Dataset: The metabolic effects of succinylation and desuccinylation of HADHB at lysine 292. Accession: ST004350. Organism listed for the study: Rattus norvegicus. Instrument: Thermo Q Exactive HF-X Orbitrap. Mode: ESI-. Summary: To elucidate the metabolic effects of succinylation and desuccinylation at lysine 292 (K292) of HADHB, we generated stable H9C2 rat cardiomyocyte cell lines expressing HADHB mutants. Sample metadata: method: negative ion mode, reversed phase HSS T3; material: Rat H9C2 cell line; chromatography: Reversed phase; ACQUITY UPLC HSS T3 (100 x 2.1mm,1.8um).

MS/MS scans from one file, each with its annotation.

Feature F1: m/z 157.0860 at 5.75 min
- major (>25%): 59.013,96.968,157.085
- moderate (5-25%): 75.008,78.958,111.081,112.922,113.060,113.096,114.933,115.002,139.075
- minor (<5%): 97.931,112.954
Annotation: Ion formula C8H13O3-; adduct and structure open.
Peak assignments: 59.013 C2H3O2- (loss of C6H10O); 75.008 C2H3O3- (loss of C6H10); 111.081 C7H11O- (loss of CH2O2); 113.060 C6H9O2- (loss of C2H4O); 113.096 C7H13O- (loss of CO2); 139.075 C8H11O2- (loss of H2O); 157.085 C8H13O3- precursor

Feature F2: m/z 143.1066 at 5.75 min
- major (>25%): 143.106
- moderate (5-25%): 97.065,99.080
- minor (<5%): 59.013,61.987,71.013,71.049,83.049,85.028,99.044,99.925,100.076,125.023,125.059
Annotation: Ion formula C8H15O2-; adduct and structure open.
Peak assignments: 59.013 C2H3O2- (loss of C6H12); 71.013 C3H3O2- (loss of C5H12); 71.049 C4H7O- (loss of C4H8O); 83.049 C5H7O- (loss of C3H8O); 85.028 C4H5O2- (loss of C4H10); 97.065 C6H9O- (loss of C2H6O); 99.044 C5H7O2- (loss of C3H8); 99.080 C6H11O- (loss of C2H4O); 143.106 C8H15O2- precursor

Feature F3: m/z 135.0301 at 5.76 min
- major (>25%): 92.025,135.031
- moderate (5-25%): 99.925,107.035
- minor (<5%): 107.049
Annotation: Likely formula C5H4N4O ([M-H]-, ion C5H3N4O-).
Candidates for C5H4N4O [M-H]-, with the chance of each: Hypoxanthine, Oc1ncnc2nc[nH]c12, p=16%; 2-Hydroxypurine, O=c1ncc2[nH]cnc2[nH]1, p=6%; none of these, p=78%
Peak assignments: 92.025 C4H2N3- (loss of HNCO); 107.035 C4H3N4- (loss of CO); 135.031 C5H3N4O- precursor

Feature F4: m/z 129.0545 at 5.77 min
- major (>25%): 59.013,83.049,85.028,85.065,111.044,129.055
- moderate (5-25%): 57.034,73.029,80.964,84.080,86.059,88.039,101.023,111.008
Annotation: Ion formula C6H9O3-; adduct and structure open.
Peak assignments: 57.034 C3H5O- (loss of C3H4O2); 59.013 C2H3O2- (loss of C4H6O); 73.029 C3H5O2- (loss of C3H4O); 83.049 C5H7O- (loss of CH2O2); 85.028 C4H5O2- (loss of C2H4O); 85.065 C5H9O- (loss of CO2); 101.023 C4H5O3- (loss of C2H4); 111.044 C6H7O2- (loss of H2O); 129.055 C6H9O3- precursor

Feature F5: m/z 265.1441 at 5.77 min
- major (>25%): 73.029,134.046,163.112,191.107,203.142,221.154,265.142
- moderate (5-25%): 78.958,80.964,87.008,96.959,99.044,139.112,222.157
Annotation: Ion formula C15H21O4-; adduct and structure open.
Peak assignments: 73.029 C3H5O2-; 87.008 C3H3O3-; 99.044 C5H7O2-; 139.112 C9H15O-; 163.112 C11H15O-; 191.107 C12H15O2- (loss of C3H6O2); 203.142 C14H19O- (loss of CH2O3); 221.154 C14H21O2- (loss of CO2); 265.142 C15H21O4- precursor

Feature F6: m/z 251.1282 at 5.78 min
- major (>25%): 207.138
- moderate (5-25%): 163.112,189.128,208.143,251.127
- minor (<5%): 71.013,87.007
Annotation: Likely formula C14H20O4 ([M-H]-, ion C14H19O4-).
Peak assignments: 71.013 C3H3O2-; 87.007 C3H3O3-; 163.112 C11H15O- (loss of C3H4O3); 207.138 C13H19O2- (loss of CO2); 251.127 C14H19O4- precursor

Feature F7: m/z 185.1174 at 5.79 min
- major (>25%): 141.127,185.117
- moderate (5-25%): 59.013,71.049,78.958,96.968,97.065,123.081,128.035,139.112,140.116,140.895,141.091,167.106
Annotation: Ion formula C10H17O3-; adduct and structure open.
Peak assignments: 59.013 C2H3O2-; 71.049 C4H7O-; 97.065 C6H9O- (loss of C4H8O2); 123.081 C8H11O- (loss of C2H6O2); 139.112 C9H15O- (loss of CH2O2); 141.091 C8H13O2- (loss of C2H4O); 141.127 C9H17O- (loss of CO2); 167.106 C10H15O2- (loss of H2O); 185.117 C10H17O3- precursor

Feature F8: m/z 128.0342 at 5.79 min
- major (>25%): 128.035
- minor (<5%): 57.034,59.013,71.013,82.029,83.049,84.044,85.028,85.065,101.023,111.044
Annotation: Ion formula C5H6NO3-; adduct and structure open.
Peak assignments: 57.034 C3H5O- (loss of C2HNO2); 59.013 C2H3O2- (loss of C3H3NO); 71.013 C3H3O2- (loss of C2H3NO); 82.029 C4H4NO- (loss of CH2O2); 84.044 C4H6NO- (loss of CO2); 85.028 C4H5O2- (loss of HNCO); 101.023 C4H5O3- (loss of HCN); 128.035 C5H6NO3- precursor

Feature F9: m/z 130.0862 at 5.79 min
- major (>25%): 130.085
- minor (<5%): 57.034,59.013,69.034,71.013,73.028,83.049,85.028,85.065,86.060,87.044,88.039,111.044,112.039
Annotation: Ion formula C6H12NO2-; adduct and structure open.
Peak assignments: 57.034 C3H5O- (loss of C3H7NO); 59.013 C2H3O2- (loss of C4H9N); 69.034 C4H5O- (loss of C2H7NO); 71.013 C3H3O2- (loss of C3H9N); 73.028 C3H5O2- (loss of C3H7N); 83.049 C5H7O- (loss of CH5NO); 85.028 C4H5O2- (loss of C2H7N); 85.065 C5H9O- (loss of CH3NO); 86.060 C4H8NO- (loss of C2H4O); 87.044 C4H7O2- (loss of C2H5N); 88.039 C3H6NO2- (loss of C3H6); 130.085 C6H12NO2- precursor

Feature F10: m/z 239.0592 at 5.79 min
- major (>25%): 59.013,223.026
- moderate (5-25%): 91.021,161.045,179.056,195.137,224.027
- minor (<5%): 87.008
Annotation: Ion C9H11N4O2S-; neutral C9H12N4O2S, RDBE 6; structure open.
Peak assignments: 59.013 C2H3O2-; 91.021 C3H7OS-; 161.045 C7H5N4O- (loss of C2H6OS); 179.056 C7H7N4O2- (loss of C2H4S); 223.026 C8H7N4O2S- (loss of CH4)

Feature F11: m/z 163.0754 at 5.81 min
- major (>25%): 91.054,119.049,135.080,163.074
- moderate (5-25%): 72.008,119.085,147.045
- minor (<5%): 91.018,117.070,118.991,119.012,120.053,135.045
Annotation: Ion formula C10H11O2-; adduct and structure open.
Peak assignments: 91.054 C7H7- (loss of C3H4O2); 117.070 C9H9- (loss of CH2O2); 119.049 C8H7O- (loss of C2H4O); 119.085 C9H11- (loss of CO2); 135.045 C8H7O2- (loss of C2H4); 135.080 C9H11O- (loss of CO); 163.074 C10H11O2- precursor

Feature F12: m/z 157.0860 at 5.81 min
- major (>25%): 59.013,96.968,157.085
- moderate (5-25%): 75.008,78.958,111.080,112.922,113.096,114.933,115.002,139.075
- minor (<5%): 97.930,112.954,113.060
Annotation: Ion formula C8H13O3-; adduct and structure open.
Peak assignments: 59.013 C2H3O2- (loss of C6H10O); 75.008 C2H3O3- (loss of C6H10); 111.080 C7H11O- (loss of CH2O2); 113.060 C6H9O2- (loss of C2H4O); 113.096 C7H13O- (loss of CO2); 139.075 C8H11O2- (loss of H2O); 157.085 C8H13O3- precursor
